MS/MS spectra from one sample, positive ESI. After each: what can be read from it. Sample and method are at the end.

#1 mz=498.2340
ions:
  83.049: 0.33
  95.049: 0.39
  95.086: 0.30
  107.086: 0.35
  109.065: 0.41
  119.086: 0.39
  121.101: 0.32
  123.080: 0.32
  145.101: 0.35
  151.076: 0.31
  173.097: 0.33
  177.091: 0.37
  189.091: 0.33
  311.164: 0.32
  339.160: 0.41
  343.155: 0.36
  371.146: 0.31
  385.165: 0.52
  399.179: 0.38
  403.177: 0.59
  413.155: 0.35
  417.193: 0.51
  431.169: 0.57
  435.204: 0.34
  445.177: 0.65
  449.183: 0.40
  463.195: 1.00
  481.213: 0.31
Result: Composition C24H36NO10+; not identified further. (p = 1.00). tR 6.7 min.
Peak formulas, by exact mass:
83.049 C5H7O+
95.049 C6H7O+
95.086 C7H11+
107.086 C8H11+
109.065 C7H9O+
119.086 C9H11+
121.101 C9H13+
123.080 C8H11O+
145.101 C11H13+
151.076 C9H11O2+
173.097 C12H13O+
177.091 C11H13O2+
189.091 C12H13O2+
339.160 C21H23O4+ loss of C3H13NO6
385.165 C22H25O6+ loss of C2H11NO4
431.169 C23H27O8+ loss of CH9NO2
463.195 C24H31O9+ loss of H2O + NH3

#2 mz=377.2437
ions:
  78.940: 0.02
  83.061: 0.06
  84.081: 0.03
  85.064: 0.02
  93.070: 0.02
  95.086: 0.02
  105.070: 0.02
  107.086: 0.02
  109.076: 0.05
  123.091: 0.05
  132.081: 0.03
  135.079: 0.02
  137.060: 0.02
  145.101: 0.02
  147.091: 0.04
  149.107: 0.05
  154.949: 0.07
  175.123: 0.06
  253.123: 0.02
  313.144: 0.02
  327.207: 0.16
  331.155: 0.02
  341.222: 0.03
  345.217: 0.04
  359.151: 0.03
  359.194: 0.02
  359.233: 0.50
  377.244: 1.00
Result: Ion C21H33N2O4+, likely [M+H]+ of C21H32N2O4; structure open. (p = 0.95). tR 6.0 min.
Peak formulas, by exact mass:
83.061 C4H7N2+
84.081 C5H10N+
93.070 C7H9+
95.086 C7H11+
105.070 C8H9+
107.086 C8H11+
109.076 C6H9N2+
132.081 C9H10N+
145.101 C11H13+
149.107 C9H13N2+
175.123 C11H15N2+
327.207 C20H27N2O2+ loss of CH6O2
341.222 C21H29N2O2+ loss of 2 H2O
345.217 C20H29N2O3+ loss of CH4O
359.233 C21H31N2O3+ loss of H2O
377.244 C21H33N2O4+ (precursor)

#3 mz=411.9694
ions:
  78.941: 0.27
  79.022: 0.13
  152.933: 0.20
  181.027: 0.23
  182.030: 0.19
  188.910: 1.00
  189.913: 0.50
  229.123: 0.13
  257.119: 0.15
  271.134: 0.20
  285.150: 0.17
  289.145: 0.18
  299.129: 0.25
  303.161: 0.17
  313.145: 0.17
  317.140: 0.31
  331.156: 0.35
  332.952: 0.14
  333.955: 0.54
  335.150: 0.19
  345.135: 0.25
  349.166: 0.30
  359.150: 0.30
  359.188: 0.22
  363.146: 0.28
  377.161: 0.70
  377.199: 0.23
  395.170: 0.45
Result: Unknown. tR 6.4 min.

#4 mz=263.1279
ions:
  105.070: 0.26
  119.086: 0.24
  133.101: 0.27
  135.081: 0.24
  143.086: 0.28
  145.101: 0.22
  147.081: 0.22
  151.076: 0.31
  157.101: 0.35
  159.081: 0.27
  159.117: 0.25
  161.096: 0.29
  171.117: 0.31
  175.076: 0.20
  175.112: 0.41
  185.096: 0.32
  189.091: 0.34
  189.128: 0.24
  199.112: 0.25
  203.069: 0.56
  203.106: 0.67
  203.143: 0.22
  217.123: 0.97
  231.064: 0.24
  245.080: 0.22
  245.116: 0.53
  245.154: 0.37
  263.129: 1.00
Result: Composition C15H19O4+; not identified further. (p = 1.00). tR 6.2 min.
Peak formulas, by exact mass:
105.070 C8H9+ loss of C7H10O4
119.086 C9H11+ loss of C6H8O4
133.101 C10H13+ loss of C5H6O4
135.081 C9H11O+ loss of C6H8O3
143.086 C11H11+ loss of C4H8O4
145.101 C11H13+ loss of C4H6O4
147.081 C10H11O+ loss of C5H8O3
151.076 C9H11O2+ loss of C6H8O2
157.101 C12H13+ loss of C3H6O4
159.081 C11H11O+ loss of C4H8O3
159.117 C12H15+ loss of C3H4O4
161.096 C11H13O+ loss of C4H6O3
171.117 C13H15+ loss of C2H4O4
175.076 C11H11O2+ loss of C4H8O2
175.112 C12H15O+ loss of C3H4O3
185.096 C13H13O+ loss of C2H6O3
189.091 C12H13O2+ loss of C3H6O2
189.128 C13H17O+ loss of C2H2O3
199.112 C14H15O+ loss of CH2O2 + H2O
203.106 C13H15O2+ loss of C2H4O2
217.123 C14H17O2+ loss of CH2O2
263.129 C15H19O4+ (precursor)

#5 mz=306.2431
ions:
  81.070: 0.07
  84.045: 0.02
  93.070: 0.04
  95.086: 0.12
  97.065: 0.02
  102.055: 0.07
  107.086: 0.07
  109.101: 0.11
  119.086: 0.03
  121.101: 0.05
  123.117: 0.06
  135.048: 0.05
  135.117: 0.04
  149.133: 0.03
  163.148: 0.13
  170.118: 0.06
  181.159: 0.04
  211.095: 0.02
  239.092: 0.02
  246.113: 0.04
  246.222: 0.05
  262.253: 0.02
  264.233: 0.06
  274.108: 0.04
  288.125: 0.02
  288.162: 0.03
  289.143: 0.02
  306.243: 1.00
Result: Composition C19H32NO2+; not identified further. (p = 0.99). tR 6.1 min.
Peak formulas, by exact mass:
81.070 C6H9+
84.045 C4H6NO+
93.070 C7H9+
95.086 C7H11+
97.065 C6H9O+
102.055 C4H8NO2+
107.086 C8H11+ loss of C11H21NO2
109.101 C8H13+ loss of C11H19NO2
119.086 C9H11+ loss of C10H21NO2
121.101 C9H13+ loss of C10H19NO2
123.117 C9H15+ loss of C10H17NO2
135.117 C10H15+ loss of C9H17NO2
149.133 C11H17+ loss of C8H15NO2
163.148 C12H19+ loss of C7H13NO2
170.118 C9H16NO2+ loss of C10H16
181.159 C12H21O+ loss of C7H11NO
246.222 C17H28N+ loss of C2H4O2
262.253 C18H32N+ loss of CO2
264.233 C17H30NO+ loss of C2H2O
306.243 C19H32NO2+ (precursor)

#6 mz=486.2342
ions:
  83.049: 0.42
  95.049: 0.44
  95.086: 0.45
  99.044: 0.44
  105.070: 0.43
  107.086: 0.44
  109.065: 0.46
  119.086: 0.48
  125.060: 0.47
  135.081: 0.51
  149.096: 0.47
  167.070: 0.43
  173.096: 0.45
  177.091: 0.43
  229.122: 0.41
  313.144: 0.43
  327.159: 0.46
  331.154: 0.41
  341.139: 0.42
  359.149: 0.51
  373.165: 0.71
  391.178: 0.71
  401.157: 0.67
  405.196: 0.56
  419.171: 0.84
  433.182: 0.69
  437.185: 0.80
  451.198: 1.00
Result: Ion C23H36NO10+, likely [M+NH4]+ of C23H32O10; structure open. (p = 0.94). tR 6.9 min.
Peak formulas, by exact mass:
83.049 C5H7O+
95.049 C6H7O+
95.086 C7H11+
99.044 C5H7O2+
105.070 C8H9+
107.086 C8H11+
109.065 C7H9O+
119.086 C9H11+
125.060 C7H9O2+
135.081 C9H11O+
149.096 C10H13O+
167.070 C9H11O3+
173.096 C12H13O+
177.091 C11H13O2+
229.122 C15H17O2+
327.159 C20H23O4+ loss of C3H13NO6
341.139 C20H21O5+ loss of C3H15NO5
359.149 C20H23O6+ loss of C3H13NO4
373.165 C21H25O6+ loss of C2H11NO4
419.171 C22H27O8+ loss of CH9NO2
451.198 C23H31O9+ loss of H2O + NH3

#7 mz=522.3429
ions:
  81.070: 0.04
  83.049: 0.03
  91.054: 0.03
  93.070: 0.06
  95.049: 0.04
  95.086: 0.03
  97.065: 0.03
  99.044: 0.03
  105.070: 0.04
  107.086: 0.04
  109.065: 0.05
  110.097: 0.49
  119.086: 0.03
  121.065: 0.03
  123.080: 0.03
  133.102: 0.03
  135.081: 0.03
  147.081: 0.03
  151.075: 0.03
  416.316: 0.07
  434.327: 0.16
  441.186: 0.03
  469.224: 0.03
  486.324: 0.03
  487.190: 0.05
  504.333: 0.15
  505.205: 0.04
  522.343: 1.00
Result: Composition C29H48NO7+; not identified further. (p = 0.99). tR 6.5 min.
Peak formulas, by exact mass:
81.070 C6H9+
83.049 C5H7O+
91.054 C7H7+
93.070 C7H9+
95.049 C6H7O+
95.086 C7H11+
97.065 C6H9O+
99.044 C5H7O2+
105.070 C8H9+
107.086 C8H11+
109.065 C7H9O+
110.097 C7H12N+
119.086 C9H11+
121.065 C8H9O+
123.080 C8H11O+
133.102 C10H13+
135.081 C9H11O+
147.081 C10H11O+
151.075 C9H11O2+
416.316 C26H42NO3+ loss of C3H6O4
434.327 C26H44NO4+ loss of C3H4O3
504.333 C29H46NO6+ loss of H2O
522.343 C29H48NO7+ (precursor)

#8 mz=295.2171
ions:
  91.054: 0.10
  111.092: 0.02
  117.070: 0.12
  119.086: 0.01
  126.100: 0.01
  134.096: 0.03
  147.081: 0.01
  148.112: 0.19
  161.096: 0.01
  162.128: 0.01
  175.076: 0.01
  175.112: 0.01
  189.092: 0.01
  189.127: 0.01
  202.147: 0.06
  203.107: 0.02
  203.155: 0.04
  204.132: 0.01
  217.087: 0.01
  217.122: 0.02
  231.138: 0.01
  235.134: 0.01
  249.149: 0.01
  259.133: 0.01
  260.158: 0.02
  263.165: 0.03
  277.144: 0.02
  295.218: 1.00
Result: Composition C20H27N2+; not identified further. (p = 0.99). tR 6.3 min.
Peak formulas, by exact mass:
91.054 C7H7+
111.092 C6H11N2+ loss of C14H16
117.070 C9H9+ loss of C11H18N2
119.086 C9H11+ loss of C11H16N2
134.096 C9H12N+ loss of C11H15N
148.112 C10H14N+ loss of C10H13N
162.128 C11H16N+ loss of C9H11N
202.147 C13H18N2+•
203.155 C13H19N2+ loss of C7H8
295.218 C20H27N2+ (precursor)

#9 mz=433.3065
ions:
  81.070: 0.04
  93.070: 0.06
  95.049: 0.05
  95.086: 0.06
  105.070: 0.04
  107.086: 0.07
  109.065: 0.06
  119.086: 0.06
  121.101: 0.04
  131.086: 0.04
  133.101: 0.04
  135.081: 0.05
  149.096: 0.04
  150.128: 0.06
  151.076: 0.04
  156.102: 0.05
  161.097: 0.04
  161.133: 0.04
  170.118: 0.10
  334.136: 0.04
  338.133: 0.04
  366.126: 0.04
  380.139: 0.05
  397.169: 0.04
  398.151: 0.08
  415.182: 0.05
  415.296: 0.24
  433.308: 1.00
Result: Composition C25H41N2O4+; not identified further. (p = 0.97). tR 5.4 min.
Peak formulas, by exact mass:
81.070 C6H9+
93.070 C7H9+
95.049 C6H7O+
95.086 C7H11+
105.070 C8H9+
107.086 C8H11+
109.065 C7H9O+
119.086 C9H11+
121.101 C9H13+
131.086 C10H11+
133.101 C10H13+
135.081 C9H11O+
149.096 C10H13O+
150.128 C10H16N+
151.076 C9H11O2+
156.102 C8H14NO2+
161.097 C11H13O+
161.133 C12H17+
170.118 C9H16NO2+
415.296 C25H39N2O3+ loss of H2O
433.308 C25H41N2O4+ (precursor)

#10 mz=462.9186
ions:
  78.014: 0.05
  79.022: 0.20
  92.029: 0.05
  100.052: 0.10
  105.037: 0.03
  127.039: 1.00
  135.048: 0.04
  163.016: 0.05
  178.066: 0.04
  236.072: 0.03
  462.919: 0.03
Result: No confident match or formula. tR 5.7 min.

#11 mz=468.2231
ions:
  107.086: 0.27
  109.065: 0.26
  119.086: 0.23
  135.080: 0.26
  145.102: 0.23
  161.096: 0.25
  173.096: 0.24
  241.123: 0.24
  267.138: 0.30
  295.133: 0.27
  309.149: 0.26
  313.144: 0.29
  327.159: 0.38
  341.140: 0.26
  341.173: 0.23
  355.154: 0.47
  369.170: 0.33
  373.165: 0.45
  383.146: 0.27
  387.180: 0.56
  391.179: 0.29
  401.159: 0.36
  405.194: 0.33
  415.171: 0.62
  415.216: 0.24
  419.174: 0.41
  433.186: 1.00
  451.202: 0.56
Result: Ion C23H34NO9+, likely [M+NH4]+ of C23H30O9; structure open. (p = 0.94). tR 6.6 min.
Peak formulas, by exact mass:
107.086 C8H11+
109.065 C7H9O+
119.086 C9H11+
135.080 C9H11O+
145.102 C11H13+
161.096 C11H13O+
173.096 C12H13O+
241.123 C16H17O2+
309.149 C20H21O3+ loss of C3H13NO6
327.159 C20H23O4+ loss of C3H11NO5
355.154 C21H23O5+ loss of C2H11NO4
369.170 C22H25O5+ loss of CH9NO4
373.165 C21H25O6+ loss of C2H9NO3
387.180 C22H27O6+ loss of CH7NO3
401.159 C22H25O7+ loss of CH9NO2
433.186 C23H29O8+ loss of H2O + NH3

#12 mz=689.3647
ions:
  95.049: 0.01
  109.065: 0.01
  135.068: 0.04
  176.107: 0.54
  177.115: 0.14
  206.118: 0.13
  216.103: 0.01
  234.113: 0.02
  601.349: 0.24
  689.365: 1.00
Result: Unassigned. tR 6.0 min.

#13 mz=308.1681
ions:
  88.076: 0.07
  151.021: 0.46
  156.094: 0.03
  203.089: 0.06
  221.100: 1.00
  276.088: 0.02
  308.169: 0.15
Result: Composition C17H26NO2S+; not identified further. (p = 0.97). tR 5.3 min.
Peak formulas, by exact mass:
88.076 C4H10NO+
151.021 C8H7OS+ loss of C9H19NO
203.089 C13H15S+ loss of C4H11NO2
221.100 C13H17OS+ loss of C4H9NO
308.169 C17H26NO2S+ (precursor)

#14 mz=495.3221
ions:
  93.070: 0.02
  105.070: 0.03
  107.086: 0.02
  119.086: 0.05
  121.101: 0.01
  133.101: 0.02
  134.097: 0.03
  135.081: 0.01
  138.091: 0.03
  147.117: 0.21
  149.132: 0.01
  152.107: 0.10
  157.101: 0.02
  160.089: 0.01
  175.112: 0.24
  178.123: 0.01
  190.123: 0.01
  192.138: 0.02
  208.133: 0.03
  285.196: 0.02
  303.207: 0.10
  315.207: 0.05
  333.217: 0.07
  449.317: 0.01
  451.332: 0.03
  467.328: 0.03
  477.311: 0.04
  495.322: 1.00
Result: Composition C30H43N2O4+; not identified further. (p = 0.99). tR 7.2 min.
Peak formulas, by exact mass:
93.070 C7H9+
105.070 C8H9+
107.086 C8H11+
119.086 C9H11+
121.101 C9H13+
133.101 C10H13+
134.097 C9H12N+
135.081 C9H11O+
138.091 C8H12NO+
147.117 C11H15+
149.132 C11H17+
152.107 C9H14NO+
157.101 C12H13+
175.112 C12H15O+
178.123 C11H16NO+
190.123 C12H16NO+
192.138 C12H18NO+
208.133 C12H18NO2+
285.196 C18H25N2O+
303.207 C18H27N2O2+ loss of C12H16O2
315.207 C19H27N2O2+ loss of C11H16O2
333.217 C19H29N2O3+ loss of C11H14O
449.317 C29H41N2O2+ loss of CH2O2
451.332 C29H43N2O2+ loss of CO2
467.328 C29H43N2O3+ loss of CO
477.311 C30H41N2O3+ loss of H2O
495.322 C30H43N2O4+ (precursor)

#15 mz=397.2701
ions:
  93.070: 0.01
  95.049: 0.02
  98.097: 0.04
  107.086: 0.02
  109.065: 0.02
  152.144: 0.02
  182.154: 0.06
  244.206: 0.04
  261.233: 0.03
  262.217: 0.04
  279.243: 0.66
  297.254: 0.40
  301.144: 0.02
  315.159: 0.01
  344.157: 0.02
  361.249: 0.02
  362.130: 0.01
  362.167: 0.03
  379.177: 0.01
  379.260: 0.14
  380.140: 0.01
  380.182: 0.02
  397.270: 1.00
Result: Ion C21H37N2O5+, likely [M+H]+ of C21H36N2O5; structure open. (p = 0.85). tR 5.7 min.
Peak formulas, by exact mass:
98.097 C6H12N+
182.154 C11H20NO+
244.206 C17H26N+ loss of C4H11NO5
261.233 C17H29N2+ loss of C4H8O5
262.217 C17H28NO+ loss of C4H9NO4
279.243 C17H31N2O+ loss of C4H6O4
297.254 C17H33N2O2+ loss of C4H4O3
379.260 C21H35N2O4+ loss of H2O
397.270 C21H37N2O5+ (precursor)

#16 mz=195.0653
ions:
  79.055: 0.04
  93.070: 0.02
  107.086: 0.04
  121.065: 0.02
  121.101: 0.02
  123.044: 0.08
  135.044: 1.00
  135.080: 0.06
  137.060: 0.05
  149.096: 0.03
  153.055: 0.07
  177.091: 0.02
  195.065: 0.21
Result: Ion C10H11O4+, likely [M+H]+ of C10H10O4; structure open. (p = 0.98). tR 5.7 min.
Peak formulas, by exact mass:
123.044 C7H7O2+ loss of C3H4O2
135.044 C8H7O2+ loss of C2H4O2
137.060 C8H9O2+ loss of C2H2O2
153.055 C8H9O3+ loss of C2H2O
195.065 C10H11O4+ (precursor)
Chance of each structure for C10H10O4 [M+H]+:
Piperonyl acetate, CC(=O)OCc1ccc2c(c1)OCO2 0.47
other 0.53

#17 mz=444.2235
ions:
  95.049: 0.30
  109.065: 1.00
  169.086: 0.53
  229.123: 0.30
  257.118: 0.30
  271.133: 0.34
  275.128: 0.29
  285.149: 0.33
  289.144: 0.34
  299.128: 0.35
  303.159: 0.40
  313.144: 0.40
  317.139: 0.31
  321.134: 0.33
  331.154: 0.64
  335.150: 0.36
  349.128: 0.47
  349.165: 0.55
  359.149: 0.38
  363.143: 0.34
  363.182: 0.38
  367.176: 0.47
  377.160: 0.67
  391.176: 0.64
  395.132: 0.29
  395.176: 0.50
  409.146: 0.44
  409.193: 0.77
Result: Ion C21H34NO9+, likely [M+NH4]+ of C21H30O9; structure open. (p = 0.93). tR 6.6 min.
Peak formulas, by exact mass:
95.049 C6H7O+
109.065 C7H9O+
169.086 C9H13O3+
229.123 C15H17O2+
285.149 C18H21O3+ loss of C3H13NO6
299.128 C18H19O4+ loss of C3H15NO5
303.159 C18H23O4+ loss of C3H11NO5
313.144 C19H21O4+ loss of C2H13NO5
317.139 C18H21O5+ loss of C3H13NO4
331.154 C19H23O5+ loss of C2H11NO4
335.150 C18H23O6+ loss of C3H11NO3
349.128 C18H21O7+ loss of C3H13NO2
349.165 C19H25O6+ loss of C2H9NO3
359.149 C20H23O6+ loss of CH11NO3
363.143 C19H23O7+ loss of C2H11NO2
363.182 C20H27O6+ loss of CH7NO3
367.176 C19H27O7+ loss of C2H7NO2
377.160 C20H25O7+ loss of CH9NO2
391.176 C21H27O7+ loss of 2 H2O + NH3

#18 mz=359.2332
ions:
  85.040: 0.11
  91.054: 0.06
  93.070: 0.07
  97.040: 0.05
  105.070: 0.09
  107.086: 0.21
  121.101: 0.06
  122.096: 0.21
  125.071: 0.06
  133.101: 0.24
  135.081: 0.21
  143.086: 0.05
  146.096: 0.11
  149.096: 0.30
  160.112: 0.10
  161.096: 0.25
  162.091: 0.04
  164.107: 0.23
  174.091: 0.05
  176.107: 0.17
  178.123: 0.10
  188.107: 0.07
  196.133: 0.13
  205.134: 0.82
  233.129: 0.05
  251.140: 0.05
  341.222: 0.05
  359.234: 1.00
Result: Composition C21H31N2O3+; not identified further. (p = 0.93). tR 5.1 min.
Peak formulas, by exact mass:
85.040 C3H5N2O+
91.054 C7H7+
93.070 C7H9+
97.040 C4H5N2O+
105.070 C8H9+
107.086 C8H11+
121.101 C9H13+
122.096 C8H12N+
125.071 C6H9N2O+
133.101 C10H13+
135.081 C9H11O+
143.086 C11H11+
146.096 C10H12N+
149.096 C10H13O+
160.112 C11H14N+ loss of C10H17NO3
161.096 C11H13O+ loss of C10H18N2O2
162.091 C10H12NO+ loss of C11H19NO2
164.107 C10H14NO+ loss of C11H17NO2
174.091 C11H12NO+ loss of C10H19NO2
176.107 C11H14NO+ loss of C10H17NO2
178.123 C11H16NO+ loss of C10H15NO2
188.107 C12H14NO+ loss of C9H17NO2
196.133 C11H18NO2+ loss of C10H13NO
205.134 C12H17N2O+ loss of C9H14O2
233.129 C13H17N2O2+ loss of C8H14O
251.140 C13H19N2O3+ loss of C8H12
341.222 C21H29N2O2+ loss of H2O
359.234 C21H31N2O3+ (precursor)

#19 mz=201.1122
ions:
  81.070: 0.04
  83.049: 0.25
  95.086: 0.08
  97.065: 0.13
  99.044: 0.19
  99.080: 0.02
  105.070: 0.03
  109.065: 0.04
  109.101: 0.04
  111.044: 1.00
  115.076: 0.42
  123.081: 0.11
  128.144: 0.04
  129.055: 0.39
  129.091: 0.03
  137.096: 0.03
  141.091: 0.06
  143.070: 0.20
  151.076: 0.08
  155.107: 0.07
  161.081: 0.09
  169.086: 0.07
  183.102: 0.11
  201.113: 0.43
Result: Composition C10H17O4+; not identified further. (p = 1.00). tR 5.1 min.
Peak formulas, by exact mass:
81.070 C6H9+ loss of C4H8O4
83.049 C5H7O+ loss of C5H10O3
95.086 C7H11+ loss of C3H6O4
97.065 C6H9O+ loss of C4H8O3
99.044 C5H7O2+ loss of C5H10O2
109.065 C7H9O+ loss of C3H8O3
111.044 C6H7O2+ loss of C4H10O2
115.076 C6H11O2+ loss of C4H6O2
123.081 C8H11O+ loss of C2H6O3
129.055 C6H9O3+ loss of C4H8O
141.091 C8H13O2+ loss of C2H4O2
143.070 C7H11O3+ loss of C3H6O
151.076 C9H11O2+ loss of CH6O2
155.107 C9H15O2+ loss of CH2O2
161.081 C7H13O4+ loss of C3H4
169.086 C9H13O3+ loss of CH4O
183.102 C10H15O3+ loss of H2O
201.113 C10H17O4+ (precursor)

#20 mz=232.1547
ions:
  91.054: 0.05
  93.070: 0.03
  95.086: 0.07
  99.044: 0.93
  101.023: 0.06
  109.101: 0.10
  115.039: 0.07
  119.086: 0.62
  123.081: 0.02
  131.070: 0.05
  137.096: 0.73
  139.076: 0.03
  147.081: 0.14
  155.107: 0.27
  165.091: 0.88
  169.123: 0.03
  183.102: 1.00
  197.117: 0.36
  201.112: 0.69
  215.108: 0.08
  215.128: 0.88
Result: Composition C11H22NO4+; not identified further. Class: Keto acids and derivatives. (p = 1.00). tR 6.8 min.
Peak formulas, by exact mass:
91.054 C7H7+ loss of C4H15NO4
95.086 C7H11+ loss of C4H11NO4
99.044 C5H7O2+ loss of C6H15NO2
101.023 C4H5O3+ loss of C7H17NO
109.101 C8H13+ loss of C3H9NO4
115.039 C5H7O3+ loss of C6H15NO
119.086 C9H11+ loss of C2H11NO4
131.070 C6H11O3+ loss of C5H11NO
137.096 C9H13O+ loss of C2H9NO3
147.081 C10H11O+ loss of CH11NO3
155.107 C9H15O2+ loss of C2H7NO2
165.091 C10H13O2+ loss of CH9NO2
183.102 C10H15O3+ loss of CH7NO
197.117 C11H17O3+ loss of H2O + NH3
201.112 C10H17O4+ loss of CH5N
215.128 C11H19O4+ loss of NH3

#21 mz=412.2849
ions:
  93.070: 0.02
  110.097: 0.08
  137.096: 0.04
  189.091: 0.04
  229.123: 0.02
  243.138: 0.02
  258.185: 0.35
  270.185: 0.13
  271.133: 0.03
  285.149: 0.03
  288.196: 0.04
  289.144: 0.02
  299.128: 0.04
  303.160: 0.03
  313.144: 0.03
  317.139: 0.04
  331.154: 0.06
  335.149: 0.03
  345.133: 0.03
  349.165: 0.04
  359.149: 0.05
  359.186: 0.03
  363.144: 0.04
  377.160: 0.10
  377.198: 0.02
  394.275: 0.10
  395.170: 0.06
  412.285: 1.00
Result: Composition C26H38NO3+; not identified further. (p = 0.97). tR 6.3 min.
Peak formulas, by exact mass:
93.070 C7H9+
110.097 C7H12N+
137.096 C9H13O+
189.091 C12H13O2+
229.123 C15H17O2+ loss of C11H21NO
243.138 C16H19O2+ loss of C10H19NO
258.185 C17H24NO+ loss of C9H14O2
270.185 C18H24NO+ loss of C8H14O2
271.133 C17H19O3+ loss of C9H19N
285.149 C18H21O3+ loss of C8H17N
288.196 C18H26NO2+ loss of C8H12O
394.275 C26H36NO2+ loss of H2O
412.285 C26H38NO3+ (precursor)

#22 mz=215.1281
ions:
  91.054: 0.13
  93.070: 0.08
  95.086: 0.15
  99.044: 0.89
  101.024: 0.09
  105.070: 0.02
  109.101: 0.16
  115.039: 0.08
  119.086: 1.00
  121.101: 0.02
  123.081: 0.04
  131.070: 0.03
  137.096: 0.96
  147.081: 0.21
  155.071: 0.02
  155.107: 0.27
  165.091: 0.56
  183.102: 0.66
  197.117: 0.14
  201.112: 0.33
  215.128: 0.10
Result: Composition C11H19O4+; not identified further. (p = 1.00). tR 6.8 min.
Peak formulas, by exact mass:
91.054 C7H7+ loss of C4H12O4
93.070 C7H9+ loss of C4H10O4
95.086 C7H11+ loss of C4H8O4
99.044 C5H7O2+ loss of C6H12O2
101.024 C4H5O3+ loss of C7H14O
109.101 C8H13+ loss of C3H6O4
115.039 C5H7O3+ loss of C6H12O
119.086 C9H11+ loss of C2H8O4
123.081 C8H11O+ loss of C3H8O3
137.096 C9H13O+ loss of C2H6O3
147.081 C10H11O+ loss of CH8O3
155.107 C9H15O2+ loss of C2H4O2
165.091 C10H13O2+ loss of CH6O2
183.102 C10H15O3+ loss of CH4O
197.117 C11H17O3+ loss of H2O
201.112 C10H17O4+ loss of CH2
215.128 C11H19O4+ (precursor)

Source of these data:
Source given for the study: Ocean Environmental Samples
MS platform: Q Exactive
Method: Q Exactive LC-MS
Project: 220420 PlumesBlooms EnvMetabOrbi
MassIVE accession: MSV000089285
